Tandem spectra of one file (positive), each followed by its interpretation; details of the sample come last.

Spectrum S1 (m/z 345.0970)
109.0644 / 74 = C7H9O+;
137.0230 / 59 = C7H5O3+;
205.0515 / 50;
217.0500 / 42 = C12H9O4+ loss of C6H8O3;
219.0280 / 92 = C11H7O5+ loss of C7H10O2;
231.0288 / 322 = C12H7O5+ loss of C6H10O2;
250.0621 / 74;
253.0860 / 75 = C16H13O3+ loss of C2H4O4;
263.0702 / 94 = C17H11O3+ loss of CH6O4;
265.0866 / 102 = C17H13O3+ loss of CH4O4;
267.0658 / 488 = C16H11O4+ loss of C2H6O3;
281.0806 / 1000 = C17H13O4+ loss of CH2O2 + H2O;
291.0661 / 108 = C18H11O4+ loss of 3 H2O;
299.0916 / 118 = C17H15O5+ loss of CH2O2;
309.0756 / 465 = C18H13O5+ loss of 2 H2O;
327.0856 / 510 = C18H15O6+ loss of H2O;
345.0987 / 80 = C18H17O7+ precursor
Interpretation: Ion formula C18H17O7+; adduct and structure open. Eluted at 4.0 min.

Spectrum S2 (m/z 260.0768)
110.0600 / 153 = C6H8NO+ loss of C4H6O6;
111.0436 / 145 = C6H7O2+ loss of C4H7NO5;
113.0597 / 238 = C6H9O2+ loss of C4H5NO5;
122.0238 / 196 = C6H4NO2+ loss of C4H10O5;
131.0698 / 68 = C6H11O3+ loss of C4H3NO4;
135.0439 / 129 = C8H7O2+ loss of C2H7NO5;
136.0395 / 127 = C7H6NO2+ loss of C3H8O5;
137.0230 / 180 = C7H5O3+ loss of C3H9NO4;
150.0566 / 80;
154.0497 / 241 = C7H8NO3+ loss of C3H6O4;
168.0288 / 124 = C7H6NO4+ loss of C3H8O3;
178.0502 / 1000 = C9H8NO3+ loss of CH6O4;
179.0338 / 309 = C9H7O4+ loss of CH7NO3;
196.0603 / 626 = C9H10NO4+ loss of CH2O2 + H2O;
207.0288 / 108 = C10H7O5+ loss of 2 H2O + NH3;
214.0708 / 743 = C9H12NO5+ loss of CH2O2;
224.0554 / 213 = C10H10NO5+ loss of 2 H2O;
242.0657 / 202 = C10H12NO6+ loss of H2O
Interpretation: Likely formula C10H13NO7 ([M+H]+, ion C10H14NO7+). Eluted at 4.1 min.

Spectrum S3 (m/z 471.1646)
267.0651 / 102 = C16H11O4+;
331.0963 / 348;
335.0917 / 179 = C20H15O5+ loss of C5H12O4;
349.1072 / 569 = C21H17O5+ loss of C4H10O4;
361.1063 / 376 = C22H17O5+ loss of C3H10O4;
367.1183 / 240 = C21H19O6+ loss of C4H8O3;
371.1186 / 144;
373.1069 / 233 = C23H17O5+ loss of C2H10O4;
375.1225 / 103 = C23H19O5+ loss of C2H8O4;
377.1030 / 108 = C22H17O6+ loss of C3H10O3;
379.1181 / 343 = C22H19O6+ loss of C3H8O3;
391.1180 / 305 = C23H19O6+ loss of C2H8O3;
399.1236 / 256 = C25H19O5+ loss of H8O4;
417.1336 / 646 = C25H21O6+ loss of 3 H2O;
425.1482 / 137;
435.1441 / 1000 = C25H23O7+ loss of 2 H2O;
453.1543 / 932 = C25H25O8+ loss of H2O;
471.1579 / 107
Interpretation: Likely formula C25H26O9 ([M+H]+, ion C25H27O9+). Eluted at 4.2 min.

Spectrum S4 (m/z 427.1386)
251.0703 / 35 = C16H11O3+ loss of C7H12O5;
279.0655 / 302 = C17H11O4+ loss of C6H12O4;
281.0799 / 62 = C17H13O4+ loss of C6H10O4;
297.0754 / 509 = C17H13O5+ loss of C6H10O3;
305.0804 / 151 = C19H13O4+ loss of C4H10O4;
323.0918 / 240 = C19H15O5+ loss of C4H8O3;
329.0816 / 73 = C21H13O4+ loss of C2H10O4;
333.0772 / 35;
335.0915 / 106 = C20H15O5+ loss of C3H8O3;
347.0918 / 668 = C21H15O5+ loss of C2H8O3;
349.1072 / 66 = C21H17O5+ loss of C2H6O3;
353.1028 / 28 = C20H17O6+ loss of C3H6O2;
363.1233 / 32 = C22H19O5+ loss of CH2O2 + H2O;
365.1022 / 99 = C21H17O6+ loss of C2H6O2;
373.1063 / 79 = C23H17O5+ loss of 3 H2O;
391.1180 / 163 = C23H19O6+ loss of 2 H2O;
409.1289 / 425 = C23H21O7+ loss of H2O;
427.1384 / 1000 = C23H23O8+ precursor
Interpretation: Ion formula C23H23O8+; adduct and structure open. Eluted at 4.4 min.

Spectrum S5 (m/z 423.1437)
293.0814 / 520 = C18H13O4+ loss of C6H10O3;
301.0872 / 42;
305.0807 / 202 = C19H13O4+ loss of C5H10O3;
315.1037 / 60;
319.0966 / 818 = C20H15O4+ loss of C4H8O3;
329.0809 / 62 = C21H13O4+ loss of C3H10O3;
331.0964 / 222 = C21H15O4+ loss of C3H8O3;
343.0960 / 1000 = C22H15O4+ loss of C2H8O3;
345.1103 / 78;
359.1294 / 61;
361.1082 / 166 = C22H17O5+ loss of C2H6O2;
369.1143 / 48;
387.1233 / 148 = C24H19O5+ loss of 2 H2O;
405.1345 / 263 = C24H21O6+ loss of H2O;
423.1442 / 995 = C24H23O7+ precursor
Interpretation: Ion formula C24H23O7+; adduct and structure open. Eluted at 4.4 min.

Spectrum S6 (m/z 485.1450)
337.0699 / 237 = C19H13O6+ loss of C6H12O4;
339.0863 / 191 = C19H15O6+ loss of C6H10O4;
351.0873 / 27 = C20H15O6+ loss of C5H10O4;
363.0839 / 148;
369.0929 / 37;
381.0976 / 299 = C21H17O7+ loss of C4H8O3;
387.0859 / 126 = C23H15O6+ loss of C2H10O4;
393.0953 / 37 = C22H17O7+ loss of C3H8O3;
405.0973 / 81 = C23H17O7+ loss of C2H8O3;
407.1114 / 61 = C23H19O7+ loss of C2H6O3;
411.1066 / 50 = C22H19O8+ loss of C3H6O2;
423.1065 / 56 = C23H19O8+ loss of C2H6O2;
425.1223 / 40 = C23H21O8+ loss of C2H4O2;
431.1147 / 33;
443.1336 / 56 = C23H23O9+ loss of C2H2O;
449.1218 / 50 = C25H21O8+ loss of 2 H2O;
467.1337 / 276 = C25H23O9+ loss of H2O;
485.1442 / 1000 = C25H25O10+ precursor
Interpretation: Ion formula C25H25O10+; adduct and structure open. Eluted at 4.5 min.

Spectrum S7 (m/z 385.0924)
151.0390 / 344 = C8H7O3+;
157.0466 / 52;
191.0328 / 43 = C10H7O4+ loss of C10H10O4;
193.0494 / 1000 = C10H9O4+ loss of C10H8O4;
219.0288 / 98 = C11H7O5+ loss of C9H10O3;
271.1160 / 402
Interpretation: Ion formula C20H17O8+; adduct and structure open. Class: Benzene and substituted derivatives. Eluted at 4.6 min.

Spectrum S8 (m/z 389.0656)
328.0359 / 18;
331.0234 / 124;
346.0471 / 416;
347.0553 / 128 = C20H11O6+ loss of C2H2O;
361.0704 / 112 = C21H13O6+ loss of CO;
371.0552 / 59;
389.0657 / 1000 = C22H13O7+ precursor
Interpretation: Ion formula C22H13O7+; adduct and structure open. Eluted at 4.9 min.

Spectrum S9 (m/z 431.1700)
253.0849 / 44 = C16H13O3+ loss of C7H14O5;
255.0648 / 88 = C15H11O4+ loss of C8H16O4;
277.0857 / 41;
281.0812 / 91 = C17H13O4+ loss of C6H14O4;
293.1170 / 40 = C19H17O3+ loss of C4H10O5;
295.0962 / 183 = C18H15O4+ loss of C5H12O4;
313.1071 / 316 = C18H17O5+ loss of C5H10O3;
335.1261 / 79 = C21H19O4+ loss of C2H8O4;
337.1081 / 187 = C20H17O5+ loss of C3H10O3;
339.1223 / 1000 = C20H19O5+ loss of C3H8O3;
351.1234 / 55 = C21H19O5+ loss of C2H8O3;
353.1374 / 112 = C21H21O5+ loss of C2H6O3;
355.1182 / 66 = C20H19O6+ loss of C3H8O2;
357.1325 / 206 = C20H21O6+ loss of C3H6O2;
377.1398 / 66;
395.1502 / 160 = C23H23O6+ loss of 2 H2O;
413.1601 / 64 = C23H25O7+ loss of H2O
Interpretation: Ion formula C23H27O8+; adduct and structure open. Eluted at 4.9 min.

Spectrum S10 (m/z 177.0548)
103.0547 / 335 = C8H7+ loss of C2H2O3;
107.0490 / 541 = C7H7O+ loss of C3H2O2;
121.0276 / 138 = C7H5O2+ loss of C3H4O;
121.0646 / 188 = C8H9O+ loss of C2O2;
131.0493 / 761 = C9H7O+ loss of CH2O2;
135.0443 / 76 = C8H7O2+ loss of C2H2O;
149.0596 / 479 = C9H9O2+ loss of CO;
159.0441 / 242 = C10H7O2+ loss of H2O;
177.0546 / 1000 = C10H9O3+ precursor
Interpretation: Ion formula C10H9O3+; adduct and structure open. Eluted at 5.0 min.

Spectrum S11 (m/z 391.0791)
173.0213 / 59 = C8H6NaO3+;
231.0628 / 16;
241.0472 / 156 = C12H10NaO4+ loss of C8H6O3;
267.0267 / 102 = C13H8NaO5+ loss of C7H8O2;
307.0572 / 10;
349.0677 / 98 = C18H14NaO6+ loss of C2H2O;
373.0704 / 38;
391.0787 / 1000 = C20H16NaO7+ precursor
Interpretation: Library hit: 2-({2-[(2,4-dihydroxy-6-methylphenyl)carbonyl]-3-hydroxyphenyl}methyl)-6-hydroxy-4H-pyran-4-one; C20H16O7; [M+Na]+; Cc1cc(O)cc(O)c1C(=O)c1c(O)cccc1Cc1cc(O)cc(=O)o1. Class: Benzene and substituted derivatives. Eluted at 5.1 min.

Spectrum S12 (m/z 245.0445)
107.0494 / 44;
131.0480 / 43;
147.0440 / 177 = C9H7O2+ loss of C4H2O3;
149.0601 / 96;
159.0443 / 52 = C10H7O2+ loss of C3H2O3;
175.0390 / 70 = C10H7O3+ loss of C3H2O2;
177.0544 / 763;
199.0390 / 52 = C12H7O3+ loss of CH2O2;
203.0340 / 1000 = C11H7O4+ loss of C2H2O;
245.0446 / 364 = C13H9O5+ precursor
Interpretation: Likely formula C13H8O5 ([M+H]+, ion C13H9O5+). Eluted at 5.1 min.

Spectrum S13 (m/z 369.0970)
177.0546 / 1000 = C10H9O3+ loss of C10H8O4;
203.0335 / 74 = C11H7O4+ loss of C9H10O3;
239.0706 / 517 = C15H11O3+ loss of C5H6O4;
243.0642 / 136 = C14H11O4+ loss of C6H6O3;
263.0706 / 66 = C17H11O3+ loss of C3H6O4;
267.0644 / 225 = C16H11O4+ loss of C4H6O3;
309.0751 / 238 = C18H13O5+ loss of C2H4O2;
327.0877 / 109
Interpretation: Likely formula C20H16O7 ([M+H]+, ion C20H17O7+). Eluted at 5.1 min.
Possible structures for C20H16O7 [M+H]+ (probability): CC(=O)c1c(O)cc(O)cc1-c1c(O)cccc1Cc1cc(O)cc(=O)o1, p=0.48; CC(=O)OC1=CC2=C3c4ccc(OC(C)=O)cc4OCC3(O)CC2=CC1=O, p=0.03; CC(=O)c1c(O)cc(O)cc1-c1c(O)cccc1Cc1ccc(O)c(=O)o1, p=0.03; none of these, p=0.46

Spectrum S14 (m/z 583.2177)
115.0755 / 77 = C6H11O2+;
339.0883 / 31;
347.0930 / 23;
365.1028 / 37 = C21H17O6+;
389.1022 / 40 = C23H17O6+ loss of C8H18O5;
405.1339 / 23 = C24H21O6+ loss of C7H14O5;
415.1171 / 24;
423.1447 / 82 = C24H23O7+ loss of C7H12O4;
433.1286 / 94 = C25H21O7+ loss of C6H14O4;
451.1379 / 396 = C25H23O8+ loss of C6H12O3;
469.1487 / 491 = C25H25O9+ loss of C6H10O2;
523.1968 / 83 = C29H31O9+ loss of C2H4O2;
537.2105 / 95 = C30H33O9+ loss of CH2O2;
541.2065 / 34 = C29H33O10+ loss of C2H2O;
565.2066 / 168 = C31H33O10+ loss of H2O;
583.2177 / 1000 = C31H35O11+ precursor
Interpretation: Likely formula C31H34O11 ([M+H]+, ion C31H35O11+). Eluted at 5.1 min.

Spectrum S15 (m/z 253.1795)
105.0699 / 314 = C8H9+ loss of C7H16O3;
107.0856 / 555 = C8H11+ loss of C7H14O3;
109.0646 / 435 = C7H9O+ loss of C8H16O2;
109.1014 / 470 = C8H13+ loss of C7H12O3;
119.0858 / 1000 = C9H11+ loss of C6H14O3;
121.0642 / 219 = C8H9O+ loss of C7H16O2;
121.1008 / 966 = C9H13+ loss of C6H12O3;
123.0815 / 185;
127.0750 / 568 = C7H11O2+ loss of C8H14O;
133.1011 / 454 = C10H13+ loss of C5H12O3;
135.1170 / 288 = C10H15+ loss of C5H10O3;
137.0957 / 233 = C9H13O+ loss of C6H12O2;
147.1163 / 225 = C11H15+ loss of C4H10O3;
157.1013 / 378 = C12H13+ loss of C3H12O3;
159.1169 / 461 = C12H15+ loss of C3H10O3;
175.1476 / 542 = C13H19+ loss of C2H6O3;
177.1287 / 351;
199.1478 / 292 = C15H19+ loss of 3 H2O
Interpretation: Likely formula C15H24O3 ([M+H]+, ion C15H25O3+). Eluted at 5.4 min.
Possible structures for C15H24O3 [M+H]+ (probability): tricinonoic acid, C=C(C=CC(CCC(C)=O)C(C)C)CCC(=O)O, p=0.15; 7-methylidene-10-oxo-4-propan-2-ylundec-5-enoic acid, C=C(C=CC(CCC(=O)O)C(C)C)CCC(C)=O, p=0.08; none of these, p=0.77

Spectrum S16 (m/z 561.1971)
117.0547 / 121 = C5H9O3+;
347.0923 / 120;
409.1283 / 152 = C23H21O7+ loss of C5H12O5;
415.1151 / 52;
421.1289 / 237;
423.1457 / 122;
427.1382 / 187 = C23H23O8+ loss of C5H10O4;
433.1274 / 42 = C25H21O7+ loss of C3H12O5;
451.1395 / 329 = C25H23O8+ loss of C3H10O4;
463.1371 / 55 = C26H23O8+ loss of C2H10O4;
469.1499 / 135 = C25H25O9+ loss of C3H8O3;
507.1663 / 62 = C28H27O9+ loss of 3 H2O;
525.1757 / 1000 = C28H29O10+ loss of 2 H2O;
543.1858 / 103 = C28H31O11+ loss of H2O
Interpretation: Likely formula C28H32O12 ([M+H]+, ion C28H33O12+). Eluted at 5.4 min.

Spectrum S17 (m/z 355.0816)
295.0598 / 47 = C17H11O5+ loss of C2H4O2;
309.0763 / 127 = C18H13O5+ loss of CH2O2;
313.0704 / 589 = C17H13O6+ loss of C2H2O;
337.0707 / 1000 = C19H13O6+ loss of H2O;
355.0817 / 94 = C19H15O7+ precursor
Interpretation: Likely formula C19H14O7 ([M+H]+, ion C19H15O7+). Eluted at 5.4 min.
Possible structures for C19H14O7 [M+H]+ (probability): CC1(O)CC(=O)c2c(cc3c(c2O)C(=O)c2c(O)cc(O)cc2C3=O)C1, p=0.08; CC1(O)CC(=O)c2c(cc(O)c3c2C(=O)c2c(O)ccc(O)c2C3=O)C1, p=0.06; none of these, p=0.86

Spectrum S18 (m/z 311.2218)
105.0699 / 234 = C8H9+;
107.0855 / 431 = C8H11+;
109.1009 / 234 = C8H13+;
111.0808 / 132 = C7H11O+;
119.0854 / 449 = C9H11+ loss of C9H20O4;
121.1013 / 392 = C9H13+ loss of C9H18O4;
123.1164 / 161 = C9H15+ loss of C9H16O4;
125.0957 / 112 = C8H13O+ loss of C10H18O3;
133.1012 / 221 = C10H13+ loss of C8H18O4;
135.1160 / 214 = C10H15+ loss of C8H16O4;
145.1005 / 304 = C11H13+ loss of C7H18O4;
159.1166 / 369 = C12H15+ loss of C6H16O4;
161.1323 / 1000 = C12H17+ loss of C6H14O4;
173.1324 / 109;
175.1482 / 293 = C13H19+ loss of C5H12O4;
177.1638 / 294 = C13H21+ loss of C5H10O4;
201.1638 / 500 = C15H21+ loss of C3H10O4;
219.1742 / 134 = C15H23O+ loss of C3H8O3
Interpretation: Ion formula C18H31O4+; adduct and structure open. Eluted at 5.6 min.

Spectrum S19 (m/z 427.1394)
279.0665 / 104;
297.0752 / 569 = C17H13O5+ loss of C6H10O3;
298.0802 / 41;
305.0806 / 148 = C19H13O4+ loss of C4H10O4;
319.0959 / 38 = C20H15O4+ loss of C3H8O4;
323.0919 / 183 = C19H15O5+ loss of C4H8O3;
329.0801 / 79 = C21H13O4+ loss of C2H10O4;
331.0958 / 39 = C21H15O4+ loss of C2H8O4;
335.0929 / 131;
347.0913 / 621 = C21H15O5+ loss of C2H8O3;
349.1078 / 54 = C21H17O5+ loss of C2H6O3;
353.0998 / 33;
363.1202 / 47;
365.1049 / 114;
373.1080 / 28 = C23H17O5+ loss of 3 H2O;
391.1187 / 145 = C23H19O6+ loss of 2 H2O;
409.1286 / 442 = C23H21O7+ loss of H2O;
427.1377 / 1000 = C23H23O8+ precursor
Interpretation: Ion formula C23H23O8+; adduct and structure open. Eluted at 5.7 min.

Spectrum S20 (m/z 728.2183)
224.0545 / 69 = C10H10NO5+;
242.0657 / 542 = C10H12NO6+;
383.1142 / 45;
425.1228 / 41 = C23H21O8+;
451.1383 / 82 = C25H23O8+;
469.1492 / 562 = C25H25O9+;
487.1601 / 1000 = C25H27O10+;
728.2208 / 65 = C35H38NO16+ precursor
Interpretation: Precursor ion composition C35H38NO16+; no structure assigned. Eluted at 6.0 min.

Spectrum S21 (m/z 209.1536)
105.0699 / 167 = C8H9+ loss of C5H12O2;
107.0484 / 122 = C7H7O+ loss of C6H14O;
107.0855 / 1000 = C8H11+ loss of C5H10O2;
109.1008 / 214 = C8H13+ loss of C5H8O2;
111.0809 / 84 = C7H11O+ loss of C6H10O;
117.0700 / 167;
121.0646 / 179 = C8H9O+ loss of C5H12O;
121.1021 / 287;
123.1164 / 306 = C9H15+ loss of C4H6O2;
131.0854 / 211 = C10H11+ loss of C3H10O2;
135.0805 / 170 = C9H11O+ loss of C4H10O;
145.1004 / 90 = C11H13+ loss of C2H8O2;
147.1173 / 63 = C11H15+ loss of C2H6O2;
149.0952 / 119 = C10H13O+ loss of C3H8O;
149.1325 / 157 = C11H17+ loss of C2H4O2;
163.1482 / 158 = C12H19+ loss of CH2O2;
191.1446 / 128;
209.1537 / 126 = C13H21O2+ precursor
Interpretation: Ion formula C13H21O2+; adduct and structure open. Eluted at 6.1 min.

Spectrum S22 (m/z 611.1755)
111.0440 / 102 = C6H7O2+;
383.0762 / 94 = C20H15O8+;
389.1012 / 112 = C23H17O6+;
397.0929 / 177 = C21H17O8+;
421.0916 / 279 = C23H17O8+ loss of C8H14O5;
439.1026 / 509 = C23H19O9+ loss of C8H12O4;
465.1195 / 248 = C25H21O9+ loss of C6H10O4;
483.1300 / 126 = C25H23O10+ loss of C6H8O3;
507.1311 / 91;
531.1297 / 87 = C29H23O10+ loss of C2H8O3;
549.1363 / 143 = C29H25O11+ loss of C2H6O2;
549.1748 / 124 = C30H29O10+ loss of CH2O3;
551.1546 / 171 = C29H27O11+ loss of C2H4O2;
567.1540 / 108;
569.1633 / 99 = C29H29O12+ loss of C2H2O;
575.1545 / 79 = C31H27O11+ loss of 2 H2O;
593.1667 / 165 = C31H29O12+ loss of H2O;
611.1769 / 1000 = C31H31O13+ precursor
Interpretation: Tentative composition C31H31O13+. Eluted at 6.2 min.

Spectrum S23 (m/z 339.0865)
279.0626 / 41;
293.0812 / 186 = C18H13O4+ loss of CH2O2;
297.0760 / 692 = C17H13O5+ loss of C2H2O;
321.0754 / 1000 = C19H13O5+ loss of H2O;
339.0872 / 77 = C19H15O6+ precursor
Interpretation: [M+H]+ of Rabelomycin (C19H14O6); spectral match. CC1(O)CC(=O)c2c(cc(O)c3c2C(=O)c2cccc(O)c2C3=O)C1 Isomers are not excluded. Compound class: Phenylpropanoids and polyketides / Angucyclines. Eluted at 6.2 min.

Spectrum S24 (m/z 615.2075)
111.0439 / 262 = C6H7O2+;
347.0922 / 131 = C21H15O5+;
351.0872 / 121 = C20H15O6+;
365.1024 / 132 = C21H17O6+;
389.1010 / 209 = C23H17O6+;
407.1129 / 201 = C23H19O7+;
433.1288 / 145 = C25H21O7+ loss of C6H14O6;
497.1438 / 329 = C26H25O10+ loss of C5H10O3;
499.1374 / 112 = C29H23O8+ loss of C2H12O5;
517.1494 / 129 = C29H25O9+ loss of C2H10O4;
533.1806 / 126 = C30H29O9+ loss of CH6O4;
537.1764 / 192 = C29H29O10+ loss of C2H6O3;
551.1908 / 183 = C30H31O10+ loss of CH2O2 + H2O;
561.1759 / 453 = C31H29O10+ loss of 3 H2O;
569.2022 / 146 = C30H33O11+ loss of CH2O2;
579.1851 / 394 = C31H31O11+ loss of 2 H2O;
597.1960 / 1000 = C31H33O12+ loss of H2O;
615.2075 / 174 = C31H35O13+ precursor
Interpretation: Likely formula C31H34O13 ([M+H]+, ion C31H35O13+). Eluted at 6.3 min.

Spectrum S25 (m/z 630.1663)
130.0502 / 121 = C5H8NO3+;
421.0761 / 70;
465.1017 / 41;
466.0932 / 38;
480.1115 / 38;
483.1134 / 65 = C21H22F2N2O7P+ loss of C5H9NO4;
501.1228 / 178 = C21H24F2N2O8P+ loss of C5H7NO3;
507.1109 / 58;
508.1062 / 74;
526.1161 / 165;
538.1151 / 41;
556.1232 / 38 = C23H26FN2O11P+•;
566.1531 / 33 = C24H29N3O11P+ loss of C2H2F2;
570.1445 / 37 = C24H27F2N3O9P+ loss of C2H4O2;
584.1563 / 36 = C25H30FN2O11P+•;
594.1455 / 134 = C26H27F2N3O9P+ loss of 2 H2O;
612.1536 / 228 = C26H29F2N3O10P+ loss of H2O;
630.1644 / 1000 = C26H31F2N3O11P+ precursor
Interpretation: Level 4: C26H30F2N3O11P | [M+H]+. Eluted at 6.3 min.

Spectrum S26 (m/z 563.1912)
111.0433 / 24 = C6H7O2+;
347.0915 / 34 = C21H15O5+;
349.1070 / 26 = C21H17O5+;
371.0923 / 16 = C23H15O5+ loss of C8H16O5;
373.1053 / 36 = C23H17O5+ loss of C8H14O5;
387.1233 / 47 = C24H19O5+ loss of C7H12O5;
391.1164 / 32 = C23H19O6+ loss of C8H12O4;
399.1214 / 34 = C25H19O5+ loss of C6H12O5;
405.1322 / 20 = C24H21O6+ loss of C7H10O4;
415.1183 / 43 = C25H19O6+ loss of C6H12O4;
417.1330 / 29 = C25H21O6+ loss of C6H10O4;
423.1435 / 23 = C24H23O7+ loss of C7H8O3;
433.1242 / 17;
451.1388 / 19 = C25H23O8+ loss of C6H8O2;
501.1570 / 17;
535.1958 / 181 = C30H31O9+ loss of CO;
545.1815 / 195 = C31H29O9+ loss of H2O;
563.1909 / 1000 = C31H31O10+ precursor
Interpretation: Tentative composition C31H31O10+. Eluted at 6.4 min.

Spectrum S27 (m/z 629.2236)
111.0433 / 160 = C6H7O2+;
325.0714 / 73 = C18H13O6+;
347.0854 / 70;
497.1454 / 248 = C26H25O10+ loss of C6H12O3;
519.1650 / 296 = C29H27O9+ loss of C3H10O4;
531.1657 / 117 = C30H27O9+ loss of C2H10O4;
533.1794 / 188 = C30H29O9+ loss of C2H8O4;
551.1922 / 138 = C30H31O10+ loss of C2H6O3;
561.1752 / 768 = C31H29O10+ loss of CH8O3;
565.1732 / 86;
565.2051 / 317 = C31H33O10+ loss of CH2O2 + H2O;
579.1883 / 102;
583.2178 / 116 = C31H35O11+ loss of CH2O2;
593.1638 / 105;
593.2025 / 467 = C32H33O11+ loss of 2 H2O;
611.1724 / 111;
611.2135 / 1000 = C32H35O12+ loss of H2O;
629.2179 / 101 = C32H37O13+ precursor
Interpretation: Likely formula C32H36O13 ([M+H]+, ion C32H37O13+). Eluted at 6.6 min.

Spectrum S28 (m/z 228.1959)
100.9573 / 72;
101.9404 / 91;
101.9642 / 148;
105.0679 / 136;
107.0842 / 104;
109.1011 / 1000 = C8H13+ loss of C5H13NO2;
119.0861 / 270 = C9H11+ loss of C4H15NO2;
121.1027 / 61;
123.0814 / 71;
123.1173 / 153 = C9H15+ loss of C4H11NO2;
125.0965 / 50 = C8H13O+ loss of C5H13NO;
133.1006 / 325 = C10H13+ loss of C3H13NO2;
135.1169 / 50 = C10H15+ loss of C3H11NO2;
137.0969 / 64;
145.9300 / 138;
147.1168 / 176 = C11H15+ loss of C2H11NO2;
149.1334 / 54;
175.1476 / 216 = C13H19+ loss of 2 H2O + NH3
Interpretation: Ion formula C13H26NO2+; adduct and structure open. Eluted at 6.6 min.

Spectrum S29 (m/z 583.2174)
115.0754 / 62 = C6H11O2+;
339.0874 / 31 = C19H15O6+;
365.1000 / 33;
389.1024 / 29 = C23H17O6+ loss of C8H18O5;
405.1333 / 23 = C24H21O6+ loss of C7H14O5;
409.1279 / 20 = C23H21O7+ loss of C8H14O4;
423.1452 / 80 = C24H23O7+ loss of C7H12O4;
433.1296 / 56 = C25H21O7+ loss of C6H14O4;
451.1380 / 331 = C25H23O8+ loss of C6H12O3;
469.1492 / 504 = C25H25O9+ loss of C6H10O2;
523.1974 / 68 = C29H31O9+ loss of C2H4O2;
537.2116 / 75 = C30H33O9+ loss of CH2O2;
541.2061 / 35 = C29H33O10+ loss of C2H2O;
547.1940 / 36 = C31H31O9+ loss of 2 H2O;
565.2057 / 200 = C31H33O10+ loss of H2O;
583.2165 / 1000 = C31H35O11+ precursor
Interpretation: Likely formula C31H34O11 ([M+H]+, ion C31H35O11+). Eluted at 6.8 min.

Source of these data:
Sample origin: Streptomyces sp. MBT84
Instrument: Shimadzu 9030 QTOF mass spectrometer
Study design: Streptomyces sp. MBT84 was grown on minimal medium agar with or without catechol to test whether catechol elicits expression of biosynthetic gene clusters. Extracts were profiled by LC-MS/MS and molecular networking, alongside medium blanks.
Medium: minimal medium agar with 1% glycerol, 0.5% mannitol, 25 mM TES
Dose: 100 µM
Material: agar culture extract
Time: 5 days
Treatment: catechol
Title: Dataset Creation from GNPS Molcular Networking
